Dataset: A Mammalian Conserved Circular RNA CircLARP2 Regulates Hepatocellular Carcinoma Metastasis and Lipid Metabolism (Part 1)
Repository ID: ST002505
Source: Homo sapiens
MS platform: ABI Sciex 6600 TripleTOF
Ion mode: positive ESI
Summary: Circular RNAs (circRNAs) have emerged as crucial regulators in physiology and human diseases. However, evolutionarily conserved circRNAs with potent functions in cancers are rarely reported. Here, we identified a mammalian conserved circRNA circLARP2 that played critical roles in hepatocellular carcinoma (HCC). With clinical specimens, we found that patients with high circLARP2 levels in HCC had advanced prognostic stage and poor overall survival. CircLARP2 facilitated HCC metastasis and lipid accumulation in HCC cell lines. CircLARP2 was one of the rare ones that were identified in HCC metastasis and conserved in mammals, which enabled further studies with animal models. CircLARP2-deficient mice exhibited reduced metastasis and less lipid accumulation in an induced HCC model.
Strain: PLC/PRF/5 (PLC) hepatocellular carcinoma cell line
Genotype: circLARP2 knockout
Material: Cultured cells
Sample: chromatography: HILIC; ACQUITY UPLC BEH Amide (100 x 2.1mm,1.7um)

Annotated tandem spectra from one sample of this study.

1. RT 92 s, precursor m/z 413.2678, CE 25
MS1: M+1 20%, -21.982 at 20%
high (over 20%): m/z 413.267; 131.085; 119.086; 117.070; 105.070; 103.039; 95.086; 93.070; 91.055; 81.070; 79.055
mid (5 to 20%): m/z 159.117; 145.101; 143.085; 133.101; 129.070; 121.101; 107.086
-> Ion formula C26H37O4+; adduct and structure open. (p = 0.99).
Assigned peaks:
  79.055 = C6H7+
  81.070 = C6H9+
  91.055 = C7H7+
  93.070 = C7H9+
  95.086 = C7H11+
  103.039 = C4H7O3+
  105.070 = C8H9+
  107.086 = C8H11+
  117.070 = C9H9+
  119.086 = C9H11+
  121.101 = C9H13+
  129.070 = C10H9+
  131.085 = C10H11+
  133.101 = C10H13+
  143.085 = C11H11+
  145.101 = C11H13+
  159.117 = C12H15+
  413.267 = precursor

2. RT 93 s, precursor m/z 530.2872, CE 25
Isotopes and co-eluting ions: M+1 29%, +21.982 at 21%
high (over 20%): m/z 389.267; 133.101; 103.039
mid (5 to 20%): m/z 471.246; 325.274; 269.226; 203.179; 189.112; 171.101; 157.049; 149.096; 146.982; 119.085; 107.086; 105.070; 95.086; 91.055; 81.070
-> Ion formula C26H45NO8P+; adduct and structure open. Class: Glycerophospholipids. (p = 0.98).
Assigned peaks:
  81.070 = C6H9+
  91.055 = C7H7+
  95.086 = C7H11+
  103.039 = C4H7O3+
  105.070 = C8H9+
  107.086 = C8H11+
  119.085 = C9H11+
  133.101 = C10H13+
  149.096 = C10H13O+
  157.049 = C7H9O4+
  171.101 = C9H15O3+
  189.112 = C9H17O4+
  203.179 = C15H23+
  269.226 = C20H29+
  325.274 = C20H37O3+

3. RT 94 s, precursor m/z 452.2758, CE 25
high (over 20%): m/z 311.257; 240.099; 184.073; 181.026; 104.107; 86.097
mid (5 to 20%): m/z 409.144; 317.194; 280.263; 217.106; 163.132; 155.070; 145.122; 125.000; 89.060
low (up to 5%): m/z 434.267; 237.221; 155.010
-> Ion formula C21H43NO7P+; adduct and structure open. Class: Glycerophospholipids. (p = 1.00).
Assigned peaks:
  86.097 = C5H12N+
  89.060 = C4H9O2+
  104.107 = C5H14NO+
  125.000 = C2H6O4P+
  145.122 = C8H17O2+
  155.070 = C8H11O3+
  163.132 = C8H19O3+
  181.026 = C5H10O5P+
  184.073 = C5H15NO4P+
  240.099 = C8H19NO5P+
  280.263 = C18H34NO+
  311.257 = C19H35O3+

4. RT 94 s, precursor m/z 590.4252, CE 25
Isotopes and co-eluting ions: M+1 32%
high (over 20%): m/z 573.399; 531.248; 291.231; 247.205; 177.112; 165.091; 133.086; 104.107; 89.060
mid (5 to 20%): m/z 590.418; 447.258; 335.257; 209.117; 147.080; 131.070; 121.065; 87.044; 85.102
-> Ion formula C31H60NO9+; adduct and structure open. Class: Phenol ethers. (p = 1.00).
Assigned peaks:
  85.102 = C6H13+
  87.044 = C4H7O2+
  121.065 = C8H9O+
  131.070 = C6H11O3+
  147.080 = C10H11O+
  165.091 = C10H13O2+
  209.117 = C12H17O3+
  247.205 = C17H27O+
  291.231 = C19H31O2+
  447.258 = C22H39O9+
  573.399 = C31H57O9+ (loss of NH3)

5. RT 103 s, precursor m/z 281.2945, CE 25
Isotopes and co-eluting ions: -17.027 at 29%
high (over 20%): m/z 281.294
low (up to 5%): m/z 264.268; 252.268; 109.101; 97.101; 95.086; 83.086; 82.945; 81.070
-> Ion formula C18H37N2+; adduct and structure open. (p = 0.96).
Assigned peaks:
  81.070 = C6H9+
  83.086 = C6H11+
  95.086 = C7H11+
  97.101 = C7H13+
  109.101 = C8H13+
  252.268 = C17H34N+ (loss of CH3N)
  264.268 = C18H34N+ (loss of NH3)
  281.294 = precursor

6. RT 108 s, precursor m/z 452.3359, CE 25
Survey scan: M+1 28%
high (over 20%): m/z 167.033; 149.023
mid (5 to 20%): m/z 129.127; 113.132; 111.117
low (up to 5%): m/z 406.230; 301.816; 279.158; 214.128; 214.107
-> Ion C26H46NO5+, likely [M+NH4]+ of C26H42O5; structure open. Class: Benzene and substituted derivatives. (p = 0.97).
Assigned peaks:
  111.117 = C8H15+
  113.132 = C8H17+
  129.127 = C8H17O+
  149.023 = C8H5O3+
  167.033 = C8H7O4+

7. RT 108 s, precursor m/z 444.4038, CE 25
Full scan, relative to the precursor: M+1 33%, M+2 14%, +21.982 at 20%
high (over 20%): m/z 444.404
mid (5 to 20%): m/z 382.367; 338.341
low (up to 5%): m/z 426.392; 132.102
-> Ion formula C26H54NO4+; adduct and structure open. (p = 0.99).
Assigned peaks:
  132.102 = C6H14NO2+
  338.341 = C22H44NO+
  382.367 = C24H48NO2+ (loss of C2H6O2)
  444.404 = precursor
Chance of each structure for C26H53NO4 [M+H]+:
  CCCCCCCCC=CCCCCCCCCN(CCOCCO)CCOCCO (0.17)
  something else (0.83)

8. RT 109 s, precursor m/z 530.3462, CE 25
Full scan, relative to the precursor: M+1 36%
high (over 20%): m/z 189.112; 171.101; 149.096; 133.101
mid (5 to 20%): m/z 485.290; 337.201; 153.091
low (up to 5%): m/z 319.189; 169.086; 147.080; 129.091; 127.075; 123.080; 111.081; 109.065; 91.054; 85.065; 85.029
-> Ion formula C31H48NO6+; adduct and structure open. Class: Benzene and substituted derivatives. (p = 0.97).
Assigned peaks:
  111.081 = C7H11O+
  133.101 = C10H13+
  149.096 = C10H13O+
  153.091 = C9H13O2+
  171.101 = C9H15O3+
  189.112 = C9H17O4+
  337.201 = C19H29O5+
  485.290 = C29H41O6+ (loss of C2H7N)

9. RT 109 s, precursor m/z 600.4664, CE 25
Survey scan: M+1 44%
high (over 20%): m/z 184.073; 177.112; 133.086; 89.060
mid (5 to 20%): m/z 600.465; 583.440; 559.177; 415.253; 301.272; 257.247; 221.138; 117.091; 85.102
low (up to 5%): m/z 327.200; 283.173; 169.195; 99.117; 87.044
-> Level 3: C30H62O10 | [M+NH4]+ | Polidocanol or isomer | CCCCCCCCCCCCOCCOCCOCCOCCOCCOCCOCCOCCOCCO Chain isomers are possible. (Organooxygen compounds).
Assigned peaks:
  85.102 = C6H13+
  87.044 = C4H7O2+
  89.060 = C4H9O2+
  99.117 = C7H15+
  117.091 = C6H13O2+
  133.086 = C6H13O3+
  169.195 = C12H25+
  177.112 = C8H17O4+
  221.138 = C10H21O5+
  257.247 = C16H33O2+
  415.253 = C18H39O10+
  583.440 = C30H63O10+ (loss of NH3)
  600.465 = precursor

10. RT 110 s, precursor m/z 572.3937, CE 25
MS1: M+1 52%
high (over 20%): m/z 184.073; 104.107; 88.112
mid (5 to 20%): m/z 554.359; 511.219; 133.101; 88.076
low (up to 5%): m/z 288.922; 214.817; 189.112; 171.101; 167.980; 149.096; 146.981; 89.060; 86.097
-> Level 4: C34H54NO6+.
Assigned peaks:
  133.101 = C10H13+
  184.073 = C9H12O4+•

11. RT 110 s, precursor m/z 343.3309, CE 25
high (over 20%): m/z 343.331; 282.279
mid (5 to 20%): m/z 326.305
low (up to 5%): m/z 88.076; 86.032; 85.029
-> Ion C20H43N2O2+, likely [M+H]+ of C20H42N2O2; structure open. (p = 0.99).
Assigned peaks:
  282.279 = C18H36NO+ (loss of C2H7NO)
  326.305 = C20H40NO2+ (loss of NH3)
  343.331 = precursor
Chance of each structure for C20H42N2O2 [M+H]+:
  N-[2-(2-hydroxyethylamino)ethyl]hexadecanamide, CCCCCCCCCCCCCCCC(=O)NCCNCCO (0.16)
  CCCCCCCCCCCCCCCC(=O)N(CCN)CCO (in silico) (0.06)
  something else (0.78)

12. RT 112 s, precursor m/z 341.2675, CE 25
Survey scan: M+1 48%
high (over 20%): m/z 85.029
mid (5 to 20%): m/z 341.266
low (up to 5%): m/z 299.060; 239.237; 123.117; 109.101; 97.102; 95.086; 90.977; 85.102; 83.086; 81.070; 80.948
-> Ion formula C20H37O4+; adduct and structure open. (p = 0.93).
Assigned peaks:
  85.029 = C4H5O2+
  341.266 = precursor
